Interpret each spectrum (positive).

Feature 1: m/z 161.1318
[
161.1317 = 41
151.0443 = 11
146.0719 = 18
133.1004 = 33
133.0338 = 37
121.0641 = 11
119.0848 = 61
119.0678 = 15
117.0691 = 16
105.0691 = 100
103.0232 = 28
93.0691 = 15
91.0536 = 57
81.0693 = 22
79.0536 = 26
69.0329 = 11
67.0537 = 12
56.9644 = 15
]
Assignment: The ion is C12H17+. Confidence 0.99. RT = 21.5 min.
Peak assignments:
67.0537 C5H7+ loss of C7H10
79.0536 C6H7+ loss of C6H10
81.0693 C6H9+ loss of C6H8
91.0536 C7H7+ loss of C5H10
93.0691 C7H9+ loss of C5H8
105.0691 C8H9+ loss of C4H8
117.0691 C9H9+ loss of C3H8
119.0848 C9H11+ loss of C3H6
133.1004 C10H13+ loss of C2H4
161.1317 precursor

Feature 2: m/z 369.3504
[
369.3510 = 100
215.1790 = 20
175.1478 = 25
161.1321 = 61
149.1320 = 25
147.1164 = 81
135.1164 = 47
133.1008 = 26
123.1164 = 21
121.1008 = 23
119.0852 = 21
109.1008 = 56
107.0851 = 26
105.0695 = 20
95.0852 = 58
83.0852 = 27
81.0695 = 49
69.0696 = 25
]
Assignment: The ion is C27H45+. Confidence 1.00. RT = 21.5 min.
Candidates, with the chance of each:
Cholestan-3-One, CC(C)CCCC(C)C1CCC2C3CCC4CC(=O)CCC4(C)C3CCC12C as [M+H-H2O]+, p=18%
5-beta-cholestan-3-beta,6-beta-diol, CC(C)CCCC(C)C1CCC2C3CC(O)C4CC(O)CCC4(C)C3CCC12C as [M+H-2H2O]+, p=7%
5beta-cholestane-3alpha,7alpha-diol, CC(C)CCCC(C)C1CCC2C3C(O)CC4CC(O)CCC4(C)C3CCC12C as [M+H-2H2O]+, p=6%
5alpha-Hydroxycholesterol, CC(C)CCCC(C)C1CCC2C3CCC4(O)CC(O)CCC4(C)C3CCC12C as [M+H-2H2O]+, p=6%
CC(C)CCCC(C)C1CCC2C3CCC4CC(O)CC(O)C4(C)C3CCC12C as [M+H-2H2O]+, p=5%
not listed, p=58%
Peak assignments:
69.0696 C5H9+
81.0695 C6H9+
83.0852 C6H11+
95.0852 C7H11+
105.0695 C8H9+
107.0851 C8H11+
109.1008 C8H13+
119.0852 C9H11+
121.1008 C9H13+
123.1164 C9H15+
133.1008 C10H13+
135.1164 C10H15+
147.1164 C11H15+
149.1320 C11H17+
161.1321 C12H17+
175.1478 C13H19+ loss of C14H26
215.1790 C16H23+ loss of C11H22
369.3510 precursor

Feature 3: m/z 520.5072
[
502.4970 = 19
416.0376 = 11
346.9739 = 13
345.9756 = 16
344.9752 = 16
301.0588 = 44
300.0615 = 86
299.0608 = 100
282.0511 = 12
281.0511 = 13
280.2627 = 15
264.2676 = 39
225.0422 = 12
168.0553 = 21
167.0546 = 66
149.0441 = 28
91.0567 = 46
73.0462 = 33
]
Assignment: Level 3: Cer 18:1;O2/16:0 | C34H67NO3 | [M+H-H2O]+. RT = 21.5 min.
Peak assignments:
264.2676 C18H34N+

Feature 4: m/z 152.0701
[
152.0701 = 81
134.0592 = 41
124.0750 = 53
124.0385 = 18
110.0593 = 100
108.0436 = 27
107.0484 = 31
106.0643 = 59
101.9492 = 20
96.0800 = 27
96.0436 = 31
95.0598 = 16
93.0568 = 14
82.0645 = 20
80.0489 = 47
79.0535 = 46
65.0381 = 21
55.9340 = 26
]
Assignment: Not annotated. RT = 21.5 min

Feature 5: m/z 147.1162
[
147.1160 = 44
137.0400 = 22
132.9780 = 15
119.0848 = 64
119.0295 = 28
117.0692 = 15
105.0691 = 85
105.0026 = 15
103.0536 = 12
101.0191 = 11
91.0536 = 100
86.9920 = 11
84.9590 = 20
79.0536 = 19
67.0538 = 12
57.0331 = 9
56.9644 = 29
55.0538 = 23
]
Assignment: The ion is C11H15+. May be an in-source fragment. Confidence 0.99. RT = 21.5 min.
Peak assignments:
55.0538 C4H7+ loss of C7H8
67.0538 C5H7+ loss of C6H8
79.0536 C6H7+ loss of C5H8
91.0536 C7H7+ loss of C4H8
103.0536 C8H7+ loss of C3H8
105.0691 C8H9+ loss of C3H6
117.0692 C9H9+ loss of C2H6
119.0848 C9H11+ loss of C2H4
147.1160 precursor

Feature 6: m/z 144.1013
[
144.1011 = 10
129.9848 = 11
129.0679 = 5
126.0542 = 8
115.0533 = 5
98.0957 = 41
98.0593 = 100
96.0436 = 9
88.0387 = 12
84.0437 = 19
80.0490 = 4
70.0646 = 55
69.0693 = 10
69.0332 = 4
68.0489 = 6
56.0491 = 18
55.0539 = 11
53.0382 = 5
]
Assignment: The ion is C7H14NO2+. Confidence 0.99. RT = 21.5 min.
Peak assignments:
53.0382 C4H5+ loss of C3H9NO2
55.0539 C4H7+ loss of C3H7NO2
56.0491 C3H6N+ loss of C4H8O2
68.0489 C4H6N+ loss of C3H8O2
69.0332 C4H5O+ loss of C3H9NO
69.0693 C5H9+ loss of C2H5NO2
70.0646 C4H8N+ loss of C3H6O2
80.0490 C5H6N+ loss of C2H8O2
84.0437 C4H6NO+ loss of C3H8O
88.0387 C3H6NO2+ loss of C4H8
96.0436 C5H6NO+ loss of C2H8O
98.0593 C5H8NO+ loss of C2H6O
98.0957 C6H12N+ loss of CH2O2
144.1011 precursor

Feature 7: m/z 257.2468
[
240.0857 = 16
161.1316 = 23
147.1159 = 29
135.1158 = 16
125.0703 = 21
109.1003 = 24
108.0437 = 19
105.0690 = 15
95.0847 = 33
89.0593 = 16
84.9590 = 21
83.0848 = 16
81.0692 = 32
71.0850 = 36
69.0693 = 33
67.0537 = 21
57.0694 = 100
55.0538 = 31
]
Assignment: The ion is C16H33O2+. Confidence 1.00. RT = 21.5 min.
Candidates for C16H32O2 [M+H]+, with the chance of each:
Palmitic acid, CCCCCCCCCCCCCCCC(=O)O, p=7%
not listed, p=93%
Peak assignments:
55.0538 C4H7+
57.0694 C4H9+
67.0537 C5H7+ loss of C11H26O2
69.0693 C5H9+ loss of C11H24O2
71.0850 C5H11+ loss of C11H22O2
81.0692 C6H9+ loss of C10H24O2
83.0848 C6H11+ loss of C10H22O2
95.0847 C7H11+ loss of C9H22O2
109.1003 C8H13+ loss of C8H20O2
135.1158 C10H15+ loss of C6H18O2

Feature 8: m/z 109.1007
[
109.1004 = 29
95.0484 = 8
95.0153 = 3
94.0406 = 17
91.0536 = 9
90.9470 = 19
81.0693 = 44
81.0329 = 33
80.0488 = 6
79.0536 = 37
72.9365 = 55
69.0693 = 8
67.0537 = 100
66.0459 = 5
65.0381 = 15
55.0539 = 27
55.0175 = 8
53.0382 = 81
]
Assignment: The ion is C8H13+. May be an in-source fragment. Confidence 0.99. RT = 21.5 min.
Peak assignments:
53.0382 C4H5+ loss of C4H8
55.0539 C4H7+ loss of C4H6
65.0381 C5H5+ loss of C3H8
67.0537 C5H7+ loss of C3H6
69.0693 C5H9+ loss of C3H4
79.0536 C6H7+ loss of C2H6
81.0693 C6H9+ loss of C2H4
109.1004 precursor

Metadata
Species: Homo sapiens
Mass spectrometer: Orbitrap Fusion Lumos
Group: suite 3 material C
Extract: cold ethanol protein precipitation
Material: plasma (NIST RM 8231 suite)
Method: C18 HSS T3, positive mode
Project: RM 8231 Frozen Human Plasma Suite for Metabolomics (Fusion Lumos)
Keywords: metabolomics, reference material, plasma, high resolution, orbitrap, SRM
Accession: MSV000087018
